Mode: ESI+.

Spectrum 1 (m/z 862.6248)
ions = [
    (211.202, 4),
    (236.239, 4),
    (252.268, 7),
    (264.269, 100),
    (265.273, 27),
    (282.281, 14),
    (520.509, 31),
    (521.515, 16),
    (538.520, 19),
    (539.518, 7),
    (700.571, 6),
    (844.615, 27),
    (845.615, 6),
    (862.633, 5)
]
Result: [M+H]+ of Hex2Cer 18:1;O2/16:0, C46H87NO13; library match, given at the level the spectrum supports. Class: dihexosylceramide. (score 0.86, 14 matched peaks). RT = 11.6 min.
Fragment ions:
252.268 C17H34N+
264.269 C18H34N+
282.281 C18H36NO+
520.509 C34H66NO2+
538.520 C34H68NO3+
844.615 C46H86NO12+ loss of H2O
862.633 C46H88NO13+ precursor

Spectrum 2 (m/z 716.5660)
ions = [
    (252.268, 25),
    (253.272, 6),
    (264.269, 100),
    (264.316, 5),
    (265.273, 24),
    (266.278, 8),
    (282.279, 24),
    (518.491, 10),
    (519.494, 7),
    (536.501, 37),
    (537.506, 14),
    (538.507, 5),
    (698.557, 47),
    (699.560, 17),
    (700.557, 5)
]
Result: C40H78NO9+; most likely C40H77NO9 as [M+H]+. No structure assigned. Likely class: Sphingolipids. Estimated probability 0.98. RT = 11.9 min.
Fragment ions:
252.268 C17H34N+
264.269 C18H34N+
282.279 C18H36NO+
518.491 C34H64NO2+ loss of C6H14O7
519.494 C38H63+ loss of C2H15NO9
536.501 C34H66NO3+ loss of C6H12O6
698.557 C40H76NO8+ loss of H2O

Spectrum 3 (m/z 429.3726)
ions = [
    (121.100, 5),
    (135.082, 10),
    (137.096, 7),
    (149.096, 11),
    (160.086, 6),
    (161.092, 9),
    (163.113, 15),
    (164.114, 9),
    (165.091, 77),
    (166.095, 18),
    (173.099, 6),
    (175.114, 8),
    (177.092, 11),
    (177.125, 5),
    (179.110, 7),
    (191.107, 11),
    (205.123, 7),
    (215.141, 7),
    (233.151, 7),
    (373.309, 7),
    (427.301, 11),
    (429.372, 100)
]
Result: Ion formula C29H49O2+; adduct and structure open. Estimated probability 0.99. RT = 12.3 min.
Fragment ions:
137.096 C9H13O+
149.096 C10H13O+
163.113 C11H15O+
165.091 C10H13O2+
177.092 C11H13O2+
191.107 C12H15O2+
205.123 C13H17O2+
373.309 C25H41O2+ loss of C4H8
429.372 C29H49O2+ precursor

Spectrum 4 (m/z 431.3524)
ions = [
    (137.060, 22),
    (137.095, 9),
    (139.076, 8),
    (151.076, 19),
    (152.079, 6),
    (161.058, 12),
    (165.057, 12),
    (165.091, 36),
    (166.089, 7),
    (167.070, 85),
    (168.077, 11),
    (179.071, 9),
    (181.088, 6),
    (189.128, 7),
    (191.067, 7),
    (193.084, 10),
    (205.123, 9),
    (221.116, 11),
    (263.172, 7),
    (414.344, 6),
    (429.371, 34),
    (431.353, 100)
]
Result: Ion formula C28H47O3+; adduct and structure open. Estimated probability 0.97. RT = 12.4 min.
Fragment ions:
137.060 C8H9O2+
137.095 C9H13O+
139.076 C8H11O2+
151.076 C9H11O2+
165.091 C10H13O2+
167.070 C9H11O3+
179.071 C10H11O3+
189.128 C13H17O+
205.123 C13H17O2+
221.116 C13H17O3+
431.353 C28H47O3+ precursor

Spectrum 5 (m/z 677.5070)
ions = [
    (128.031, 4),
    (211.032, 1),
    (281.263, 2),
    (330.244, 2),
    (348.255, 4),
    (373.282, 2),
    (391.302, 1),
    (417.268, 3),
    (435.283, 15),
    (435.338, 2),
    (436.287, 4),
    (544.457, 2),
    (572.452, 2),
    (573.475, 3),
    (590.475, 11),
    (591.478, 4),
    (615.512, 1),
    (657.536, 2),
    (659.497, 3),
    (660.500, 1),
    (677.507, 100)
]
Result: C37H70N2NaO7+; most likely C37H70N2O7 as [M+Na]+. No structure assigned. Likely class: Carboxylic acids and derivatives. Estimated probability 0.96. RT = 12.7 min.
Fragment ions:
211.032 C6H8N2NaO5+
330.244 C21H32NO2+
348.255 C21H34NO3+
373.282 C21H38N2NaO2+
435.283 C22H40N2NaO5+
544.457 C31H62NO6+ loss of C6H8NNaO
573.475 C33H65O7+ loss of C4H5N2Na
659.497 C37H68N2NaO6+ loss of H2O
677.507 C37H70N2NaO7+ precursor
Ranked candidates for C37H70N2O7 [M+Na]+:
CC(C)CCCCCCCCCCCC(=O)OC(CCCCCCCCCCCC(C)C)CC(=O)NCC(=O)NC(CO)C(=O)O 0.48
NAGlySer 15:0/17:0, CCCCCCCCCCCCCCC(=O)OC(CCCCCCCC)CCCCCCCC(=O)NCC(=O)NC(CO)C(=O)O 0.07
CCCC(C)CCCCCCCCCC(CC(=O)NCC(=O)NC(CO)C(=O)O)OC(=O)CCCCCCCCCCCC(C)C 0.05
none of these 0.40

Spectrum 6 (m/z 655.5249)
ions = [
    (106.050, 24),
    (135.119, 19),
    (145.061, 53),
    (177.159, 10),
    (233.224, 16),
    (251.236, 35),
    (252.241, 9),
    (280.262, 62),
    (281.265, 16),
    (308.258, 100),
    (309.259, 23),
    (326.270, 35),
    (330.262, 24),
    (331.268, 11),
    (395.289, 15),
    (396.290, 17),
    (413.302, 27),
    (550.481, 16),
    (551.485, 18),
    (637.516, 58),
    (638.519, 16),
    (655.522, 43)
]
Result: C37H71N2O7+; most likely C37H70N2O7 as [M+H]+. No structure assigned. Likely class: Carboxylic acids and derivatives. Estimated probability 0.96. RT = 12.7 min.
Fragment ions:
106.050 C3H8NO3+
145.061 C5H9N2O3+
233.224 C12H29N2O2+
251.236 C17H31O+
308.258 C19H34NO2+
326.270 C19H36NO3+
413.302 C22H41N2O5+
550.481 C34H64NO4+ loss of C3H7NO3
637.516 C37H69N2O6+ loss of H2O
655.522 C37H71N2O7+ precursor
Ranked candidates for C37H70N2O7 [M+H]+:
CC(C)CCCCCCCCCCCC(=O)OC(CCCCCCCCCCCC(C)C)CC(=O)NCC(=O)NC(CO)C(=O)O 0.49
NAGlySer 15:0/17:0, CCCCCCCCCCCCCCC(=O)OC(CCCCCCCC)CCCCCCCC(=O)NCC(=O)NC(CO)C(=O)O 0.05
none of these 0.46

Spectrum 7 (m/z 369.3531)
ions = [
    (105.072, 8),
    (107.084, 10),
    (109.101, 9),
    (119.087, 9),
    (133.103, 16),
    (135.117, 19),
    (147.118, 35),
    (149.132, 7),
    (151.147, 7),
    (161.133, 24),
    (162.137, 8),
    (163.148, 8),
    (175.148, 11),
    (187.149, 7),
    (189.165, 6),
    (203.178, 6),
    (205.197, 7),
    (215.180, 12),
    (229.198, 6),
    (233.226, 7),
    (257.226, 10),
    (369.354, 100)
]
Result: Ion formula C27H45+; adduct and structure open. Likely class: Steroids and steroid derivatives. Estimated probability 1.00. RT = 13.1 min.
Fragment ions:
109.101 C8H13+
135.117 C10H15+
147.118 C11H15+
151.147 C11H19+
161.133 C12H17+
163.148 C12H19+
175.148 C13H19+ loss of C14H26
187.149 C14H19+ loss of C13H26
215.180 C16H23+ loss of C11H22
233.226 C17H29+ loss of C10H16
257.226 C19H29+ loss of C8H16
369.354 C27H45+ precursor

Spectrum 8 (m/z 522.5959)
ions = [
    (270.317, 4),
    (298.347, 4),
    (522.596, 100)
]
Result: Ion formula C36H76N+; adduct and structure open. Likely class: Organonitrogen compounds. Estimated probability 1.00. RT = 13.2 min.
Fragment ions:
270.317 C18H40N+
298.347 C20H44N+
522.596 C36H76N+ precursor

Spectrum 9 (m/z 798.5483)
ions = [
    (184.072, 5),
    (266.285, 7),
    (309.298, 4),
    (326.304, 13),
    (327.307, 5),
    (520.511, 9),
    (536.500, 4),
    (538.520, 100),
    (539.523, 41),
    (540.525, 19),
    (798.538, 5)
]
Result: C40H81NO12P+; most likely C40H80NO12P as [M+H]+. No structure assigned. Likely class: Sphingolipids. Estimated probability 0.94. RT = 13.6 min.
Fragment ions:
266.285 C18H36N+
326.304 C20H40NO2+
520.511 C34H66NO2+
538.520 C34H68NO3+

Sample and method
Source: Homo sapiens
Acquired on: maXis
Study design: Fecal samples from people with cystic fibrosis were profiled by LC-MS for GNPS analysis.
Material: feces
Clinical group: cystic fibrosis
Project: CF Fecal study
MassIVE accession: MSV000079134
